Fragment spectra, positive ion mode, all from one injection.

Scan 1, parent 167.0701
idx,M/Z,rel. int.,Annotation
1,67.0546,76,C5H7+ (C4H4O3 lost)
2,79.0544,252,C6H7+ (C3H4O3 lost)
3,81.0701,297,C6H9+ (C3H2O3 lost)
4,85.0650,109,C5H9O+ (C4H2O2 lost)
5,91.0543,137,C7H7+ (C2H4O3 lost)
6,93.0700,277,C7H9+ (C2H2O3 lost)
7,95.0491,109,C6H7O+ (C3H4O2 lost)
8,97.0286,114,C5H5O2+ (C4H6O lost)
9,97.0649,149,C6H9O+ (C3H2O2 lost)
10,97.1013,205,
11,105.9632,88,
12,107.0491,291,C7H7O+ (C2H4O2 lost)
13,107.0856,544,
14,109.0648,806,C7H9O+ (C2H2O2 lost)
15,111.0439,122,C6H7O2+ (C3H4O lost)
16,111.0803,85,C7H11O+ (C2O2 lost)
17,121.0649,385,C8H9O+ (CH2O2 lost)
18,121.1013,226,
19,123.0443,83,C7H7O2+ (C2H4O lost)
20,123.0804,185,C8H11O+ (CO2 lost)
21,125.0598,317,C7H9O2+ (C2H2O lost)
22,125.0961,453,
23,131.0856,133,
24,135.0442,204,C8H7O2+ (CH4O lost)
25,139.0753,145,C8H11O2+ (CO lost)
26,149.0599,639,C9H9O2+ (H2O lost)
27,149.0962,436,
28,167.0703,1000,C9H11O3+ (precursor)
Result: Composition C9H11O3+; not identified further. Estimated probability 1.00. Retention time: 56 s.

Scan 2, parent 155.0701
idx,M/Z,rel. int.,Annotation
1,56.9653,93,
2,67.0546,132,C5H7+ (C3H4O3 lost)
3,71.0494,162,C4H7O+ (C4H4O2 lost)
4,72.9374,523,
5,81.0700,364,C6H9+ (C2H2O3 lost)
6,83.0493,188,C5H7O+ (C3H4O2 lost)
7,85.0649,135,C5H9O+ (C3H2O2 lost)
8,90.9476,210,
9,93.0700,110,C7H9+ (CH2O3 lost)
10,95.0492,317,C6H7O+ (C2H4O2 lost)
11,95.0855,317,
12,97.0648,705,C6H9O+ (C2H2O2 lost)
13,99.0441,596,C5H7O2+ (C3H4O lost)
14,109.0648,311,C7H9O+ (CH2O2 lost)
15,109.1012,138,
16,111.0441,1000,C6H7O2+ (C2H4O lost)
17,111.0804,106,C7H11O+ (CO2 lost)
18,113.9637,735,
19,123.0441,191,C7H7O2+ (CH4O lost)
20,127.0390,114,C6H7O3+ (C2H4 lost)
21,127.0754,104,C7H11O2+ (CO lost)
22,129.0546,299,C6H9O3+ (C2H2 lost)
23,131.9743,440,
24,132.9585,71,
25,137.0597,124,C8H9O2+ (H2O lost)
26,137.0959,152,
27,140.0468,165,C7H8O3+•
28,155.0704,880,C8H11O3+ (precursor)
Result: Composition C8H11O3+; not identified further. Estimated probability 1.00. Retention time: 76 s.

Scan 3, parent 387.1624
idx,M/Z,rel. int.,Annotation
1,140.9180,8,
2,164.8884,9,
3,203.0524,193,C6H12NaO6+ (C10H16O3 lost)
4,207.0992,164,C10H16NaO3+ (C6H12O6 lost)
5,211.8064,8,
6,225.1105,16,C10H18NaO4+ (C6H10O5 lost)
7,297.1287,12,
8,327.1432,11,C16H23O7+ (H5NaO2 lost)
9,369.1492,16,
10,387.1624,1000,C16H28NaO9+ (precursor)
Result: Likely formula C16H28O9 ([M+Na]+, ion C16H28NaO9+). Estimated probability 0.99. Retention time: 71 s.

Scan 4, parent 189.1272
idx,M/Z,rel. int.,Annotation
1,56.9653,22,
2,59.0496,30,
3,90.9475,20,
4,105.0700,213,C8H9+ (C5H8O lost)
5,119.0857,163,C9H11+ (C4H6O lost)
6,131.0853,128,C10H11+ (C3H6O lost)
7,143.0859,107,C11H11+ (C2H6O lost)
8,145.1013,156,C11H13+ (C2H4O lost)
9,146.0601,54,
10,146.1084,60,
11,147.0804,20,
12,147.1168,1000,C11H15+ (C2H2O lost)
13,156.0934,225,C12H12+•
14,161.0964,25,
15,162.0917,30,
16,171.1170,496,C13H15+ (H2O lost)
17,172.1204,28,
18,189.1273,636,C13H17O+ (precursor)
Result: Composition C13H17O+; not identified further. Estimated probability 1.00. Retention time: 63 s.

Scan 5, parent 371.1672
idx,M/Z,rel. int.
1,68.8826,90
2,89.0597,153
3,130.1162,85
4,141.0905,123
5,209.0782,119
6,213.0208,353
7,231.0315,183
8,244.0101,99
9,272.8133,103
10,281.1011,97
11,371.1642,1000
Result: Unassigned. Retention time: 64 s.

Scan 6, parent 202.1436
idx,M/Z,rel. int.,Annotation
1,55.0547,37,
2,70.0651,21,
3,81.0701,128,C6H9+ (C4H11NO3 lost)
4,86.0601,626,C4H8NO+ (C6H12O2 lost)
5,87.0441,450,C4H7O2+ (C6H13NO lost)
6,98.0600,45,C5H8NO+ (C5H12O2 lost)
7,99.0442,37,
8,100.0757,27,
9,101.0598,49,C5H9O2+ (C5H11NO lost)
10,107.0856,120,C8H11+ (C2H9NO3 lost)
11,111.0443,80,C6H7O2+ (C4H13NO lost)
12,116.1069,202,C6H14NO+ (C4H6O2 lost)
13,118.0463,49,
14,123.0806,27,
15,124.0771,20,
16,153.1178,23,
17,159.0318,20,
18,162.0804,78,
19,171.0856,339,
20,175.0753,25,
21,184.1332,1000,C10H18NO2+ (H2O lost)
22,185.0755,83,
23,185.1362,47,
24,199.0635,81,
25,202.1434,243,C10H20NO3+ (precursor)
Result: Likely formula C10H19NO3 ([M+H]+, ion C10H20NO3+). Estimated probability 0.82. Retention time: 50 s.

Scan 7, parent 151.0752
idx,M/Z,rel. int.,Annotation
1,55.0183,64,C3H3O+ (C6H8O lost)
2,56.9653,71,
3,65.0389,70,C5H5+ (C4H6O2 lost)
4,67.0546,181,C5H7+ (C4H4O2 lost)
5,79.0543,106,C6H7+ (C3H4O2 lost)
6,81.0699,128,C6H9+ (C3H2O2 lost)
7,89.0597,79,
8,91.0542,547,C7H7+ (C2H4O2 lost)
9,93.0701,78,C7H9+ (C2H2O2 lost)
10,95.0492,285,C6H7O+ (C3H4O lost)
11,95.0855,369,C7H11+ (C2O2 lost)
12,105.0336,79,C7H5O+ (C2H6O lost)
13,105.0699,415,C8H9+ (CH2O2 lost)
14,106.0369,255,
15,107.0857,71,C8H11+ (CO2 lost)
16,107.9598,352,
17,108.0207,67,C6H4O2+•
18,109.0285,74,C6H5O2+ (C3H6 lost)
19,109.0409,79,
20,109.0648,274,C7H9O+ (C2H2O lost)
21,118.0461,174,
22,119.0492,465,C8H7O+ (CH4O lost)
23,123.0441,101,C7H7O2+ (C2H4 lost)
24,123.0804,454,C8H11O+ (CO lost)
25,133.0646,166,C9H9O+ (H2O lost)
26,137.0596,61,C8H9O2+ (CH2 lost)
27,141.0545,218,
28,151.0754,1000,C9H11O2+ (precursor)
Result: Composition C9H11O2+; not identified further. Estimated probability 1.00. Retention time: 55 s.

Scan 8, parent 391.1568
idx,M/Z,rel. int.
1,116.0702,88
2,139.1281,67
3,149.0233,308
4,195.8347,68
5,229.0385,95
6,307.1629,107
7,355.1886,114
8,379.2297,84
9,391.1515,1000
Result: Unknown. Retention time: 73 s.

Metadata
MS platform: Q Exactive
Method: C18 RP-UHPLC Q Exactive positive
Run type: blank
Dataset: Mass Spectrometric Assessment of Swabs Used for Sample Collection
Keywords: Swab, metabolomics, GNPS, feces
